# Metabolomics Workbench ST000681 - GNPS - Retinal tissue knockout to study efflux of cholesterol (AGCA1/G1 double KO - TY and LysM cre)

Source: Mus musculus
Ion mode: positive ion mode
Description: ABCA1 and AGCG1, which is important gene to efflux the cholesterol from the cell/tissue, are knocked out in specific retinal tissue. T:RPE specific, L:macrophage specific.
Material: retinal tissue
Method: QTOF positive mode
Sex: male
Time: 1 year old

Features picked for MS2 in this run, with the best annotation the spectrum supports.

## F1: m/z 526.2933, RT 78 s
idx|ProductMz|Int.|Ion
1|119.086|2|
2|131.085|1|
3|133.102|1|
4|145.102|1|
5|354.279|2|
6|375.114|2|
7|385.274|98|C25H37O3+
8|415.212|6|
9|425.343|1|
10|431.173|12|
11|441.249|2|
12|441.316|1|
13|471.275|7|
14|488.303|4|
15|488.359|1|
16|508.278|9|
17|524.618|1|
18|526.294|100|C27H45NO7P+ precursor
Best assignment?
[M+H]+ of LPE 22:6, C27H44NO7P (rule-based lipid annotation).

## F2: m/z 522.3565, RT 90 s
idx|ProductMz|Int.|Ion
1|125.000|3|
2|149.022|12|
3|159.115|9|
4|167.034|2|
5|184.073|100|C5H15NO4P+
6|205.121|3|
7|273.178|3|
8|279.161|2|
9|314.341|10|C20H44NO+
10|323.255|2|
11|355.191|4|
12|361.178|6|
13|391.126|3|
14|391.147|2|
15|391.284|4|C24H39O4+
16|391.326|2|
17|504.349|4|
18|522.356|97|C26H53NO7P+ precursor
What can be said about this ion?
Composition C26H53NO7P+; not identified further. Likely class: Glycerophospholipids.

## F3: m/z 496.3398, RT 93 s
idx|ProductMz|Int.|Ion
1|86.097|1|
2|104.107|5|C5H14NO+
3|124.999|1|C2H6O4P+
4|184.072|29|C5H15NO4P+
5|229.002|1|
6|258.111|1|
7|313.274|2|C19H37O3+
8|358.367|1|
9|400.341|2|C23H46NO4+
10|419.259|1|
11|426.358|6|
12|435.170|1|
13|477.221|1|
14|478.329|11|C24H49NO6P+
15|494.763|1|
16|496.339|100|C24H51NO7P+ precursor
What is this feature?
lysophosphatidylcholine; LPC 16:0; C24H50NO7P; [M+H]+. The spectrum gives chain length, not branching or attachment site.

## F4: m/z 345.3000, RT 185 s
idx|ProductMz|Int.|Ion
1|57.073|5|
2|67.056|1|
3|71.087|4|
4|81.070|2|
5|83.087|2|
6|85.102|2|
7|95.086|3|
8|109.101|1|
9|123.116|3|
10|137.132|2|
11|235.242|2|
12|253.253|28|C17H33O+
13|262.982|1|
14|271.264|6|C17H35O2+
15|285.168|2|
16|327.290|100|C20H39O3+
17|328.084|6|
18|345.300|26|C20H41O4+ precursor
Best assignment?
Composition C20H41O4+; not identified further.

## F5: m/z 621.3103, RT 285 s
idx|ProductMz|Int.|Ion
1|213.163|4|
2|215.143|9|C15H19O+
3|223.051|18|C11H12O3P+
4|241.062|4|C11H14O4P+
5|241.195|4|C18H25+
6|243.174|4|C17H23O+
7|271.206|21|C19H27O+
8|279.114|24|C15H20O3P+
9|297.125|4|
10|335.177|27|
11|377.092|3|
12|397.061|9|C17H19O7P2+
13|433.154|10|C19H31O7P2+
14|453.123|35|C21H27O7P2+
15|509.185|89|C25H35O7P2+
16|565.248|61|C29H43O7P2+
17|619.336|4|
18|621.311|100|C33H51O7P2+ precursor
What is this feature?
Likely formula C33H50O7P2 ([M+H]+, ion C33H51O7P2+). Likely class: Benzene and substituted derivatives.
Possible structures for C33H50O7P2 [M+H]+ (probability): CC(C)(C)c1ccc(OP2OCC3(CO2)COP(=O)(Oc2ccc(C(C)(C)C)cc2C(C)(C)C)OC3)c(C(C)(C)C)c1 0.30; CC(C)(C)c1ccc(OP2(=O)OCC3(CO2)COP(=O)(c2ccc(C(C)(C)C)cc2C(C)(C)C)OC3)c(C(C)(C)C)c1 (in silico) 0.04; none of these 0.66

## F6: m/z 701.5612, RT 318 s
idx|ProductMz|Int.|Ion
1|119.086|1|
2|124.999|1|
3|184.073|39|C5H15NO4P+
4|385.295|1|
5|519.371|1|
6|523.261|1|
7|533.352|1|
8|594.458|1|
9|653.445|30|
10|670.471|14|
11|683.547|1|
12|699.332|1|
13|701.560|100|C39H78N2O6P+ precursor
What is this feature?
sphingomyelin; SM 34:2;O2; C39H77N2O6P; [M+H]+.

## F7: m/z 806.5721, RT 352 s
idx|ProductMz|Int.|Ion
1|184.073|18|C5H15NO4P+
2|603.538|3|
3|647.507|27|
4|788.529|12|
5|804.000|1|
6|806.572|100|C46H81NO8P+ precursor
Best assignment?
Fragments are those of a phosphatidylcholine. Mass fits PC 38:6, C46H80NO8P, as [M+H]+. Sum composition; the individual chains are not resolved.

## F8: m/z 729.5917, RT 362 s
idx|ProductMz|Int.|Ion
1|125.000|1|
2|184.073|48|C5H15NO4P+
3|705.594|26|
4|711.582|1|
5|727.274|1|
6|729.593|100|C41H82N2O6P+ precursor
Which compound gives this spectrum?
Lipid: SM 36:2;O2 (C41H81N2O6P, [M+H]+). Only the total of carbons and double bonds is known.

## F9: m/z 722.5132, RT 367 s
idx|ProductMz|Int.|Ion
1|184.073|100|C5H15NO4P+
2|185.076|27|
3|186.078|10|
4|361.274|14|C23H37O3+
5|362.247|7|
6|581.492|5|C39H65O3+
7|720.260|2|
What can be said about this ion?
Composition C41H73NO7P+; not identified further.

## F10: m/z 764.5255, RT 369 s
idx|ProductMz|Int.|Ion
1|239.236|6|C16H31O+
2|282.279|3|
3|313.274|11|C19H37O3+
4|354.280|10|C24H36NO+
5|385.274|9|C25H37O3+
6|436.283|3|
7|454.294|4|
8|621.521|9|C42H69O3+
9|623.502|100|C41H67O4+
10|624.560|18|
11|624.943|17|
12|624.977|3|
13|625.154|6|
14|625.324|32|
15|625.517|13|C41H69O4+
16|625.726|24|
17|762.090|5|
18|764.522|40|C43H75NO8P+ precursor
What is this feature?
Level 3: PE 38:6 | C43H74NO8P | [M+H]+. Sum composition; the individual chains are not resolved.

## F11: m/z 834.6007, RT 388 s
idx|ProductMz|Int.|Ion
1|184.073|26|C5H15NO4P+
2|607.555|1|
3|649.517|1|
4|651.534|12|
5|734.573|27|
6|792.520|1|
7|792.589|23|C46H83NO7P+
8|831.947|1|
9|834.602|100|C48H85NO8P+ precursor
What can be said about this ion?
[M+H]+ of PC 40:6, C48H84NO8P (rule-based lipid annotation).

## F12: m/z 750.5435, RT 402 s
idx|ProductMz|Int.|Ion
1|184.074|5|C5H15NO4P+
2|203.180|5|C15H23+
3|269.227|4|C20H29+
4|292.301|4|C20H38N+
5|305.284|2|
6|330.280|2|
7|361.273|75|C23H37O3+
8|364.261|18|
9|387.290|39|C25H39O3+
10|390.277|55|
11|464.315|3|C23H47NO6P+
12|484.284|10|C25H43NO6P+
13|510.299|3|C27H45NO6P+
14|609.524|52|C41H69O3+
15|732.536|7|C43H75NO6P+
16|748.153|3|
17|748.585|14|
18|750.544|100|C43H77NO7P+ precursor
Identity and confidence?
Composition C43H77NO7P+; not identified further.

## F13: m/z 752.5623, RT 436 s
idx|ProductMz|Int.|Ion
1|203.179|3|C15H23+
2|269.226|3|C20H29+
3|287.235|1|
4|294.316|3|C20H40N+
5|307.299|4|C21H39O+
6|330.278|1|
7|361.274|67|C23H37O3+
8|392.293|48|
9|466.330|2|
10|484.283|8|C25H43NO6P+
11|579.534|1|
12|580.540|1|
13|581.543|5|
14|611.541|29|C41H71O3+
15|722.562|4|
16|734.550|5|C43H77NO6P+
17|750.161|2|
18|752.560|100|C43H79NO7P+ precursor
Which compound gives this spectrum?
Composition C43H79NO7P+; not identified further.

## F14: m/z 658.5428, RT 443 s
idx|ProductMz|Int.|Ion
1|171.116|2|
2|201.163|2|
3|211.148|2|
4|213.163|2|
5|215.179|2|
6|227.179|4|
7|239.237|3|
8|257.247|3|
9|269.227|3|
10|279.114|2|
11|293.226|11|C22H29+
12|311.237|20|C22H31O+
13|313.273|100|C19H37O3+
14|385.273|30|C25H37O3+
15|605.317|15|
16|623.504|23|C41H67O4+
17|641.514|31|C41H69O5+
18|658.540|74|C41H72NO5+ precursor
Annotation?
[M+NH4]+ of DG 16:0_22:6, C41H68O5 (rule-based lipid annotation). Double-bond positions are not determined.

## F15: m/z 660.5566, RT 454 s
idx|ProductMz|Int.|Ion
1|149.023|9|C8H5O3+
2|167.034|1|
3|189.165|2|
4|203.180|6|C15H23+
5|265.254|1|
6|269.229|9|
7|279.158|2|
8|287.236|18|C20H31O+
9|313.273|16|C19H37O3+
10|339.290|75|C21H39O3+
11|361.274|18|C23H37O3+
12|387.291|8|C25H39O3+
13|391.283|11|C24H39O4+
14|599.504|2|
15|617.514|20|C39H69O5+
16|625.520|16|C41H69O4+
17|643.532|35|C41H71O5+
18|660.559|100|C41H74NO5+ precursor
Best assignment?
Fragments are those of a diacylglycerol. Mass fits DG 38:5, C41H70O5, as [M+NH4]+. Only the total of carbons and double bonds is known.

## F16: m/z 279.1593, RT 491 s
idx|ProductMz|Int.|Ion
1|57.072|2|
2|65.040|2|
3|93.034|1|
4|121.029|12|C7H5O2+
5|149.023|100|C8H5O3+
6|149.823|3|
7|205.086|18|C12H13O3+
8|279.159|14|C16H23O4+ precursor
Best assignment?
Likely formula C16H22O4 ([M+H]+, ion C16H23O4+).
Possible structures for C16H22O4 [M+H]+ (probability): Octyl hydrogen phthalate, CCCCCCCCOC(=O)c1ccccc1C(=O)O 0.48; Dibutyl phthalate, CCCCOC(=O)c1ccccc1C(=O)OCCCC 0.16; none of these 0.36

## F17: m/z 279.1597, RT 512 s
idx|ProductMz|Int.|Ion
1|57.072|2|
2|65.040|2|
3|121.028|12|C7H5O2+
4|149.023|100|C8H5O3+
5|149.822|4|
6|205.085|16|C12H13O3+
7|279.159|12|C16H23O4+ precursor
Annotation?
Likely formula C16H22O4 ([M+H]+, ion C16H23O4+).
Possible structures for C16H22O4 [M+H]+ (probability): Octyl hydrogen phthalate, CCCCCCCCOC(=O)c1ccccc1C(=O)O 0.49; Dibutyl phthalate, CCCCOC(=O)c1ccccc1C(=O)OCCCC 0.11; Diisobutyl phthalate, CC(C)COC(=O)c1ccccc1C(=O)OCC(C)C 0.03; none of these 0.37

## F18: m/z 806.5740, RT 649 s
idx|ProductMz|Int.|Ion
1|184.073|35|C5H15NO4P+
2|217.140|2|
3|383.369|2|C28H47+
4|467.319|10|
5|467.346|9|
6|484.224|1|
7|484.264|1|
8|484.296|5|C26H45O6P+•
9|484.309|1|
10|484.348|33|
11|753.790|2|
12|757.762|4|
13|757.809|1|
14|775.794|1|
15|789.798|3|
16|789.817|3|
17|789.852|1|
18|806.575|100|C46H81NO8P+ precursor
What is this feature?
Lipid: PC 38:6 (C46H80NO8P, [M+H]+). Only the total of carbons and double bonds is known.
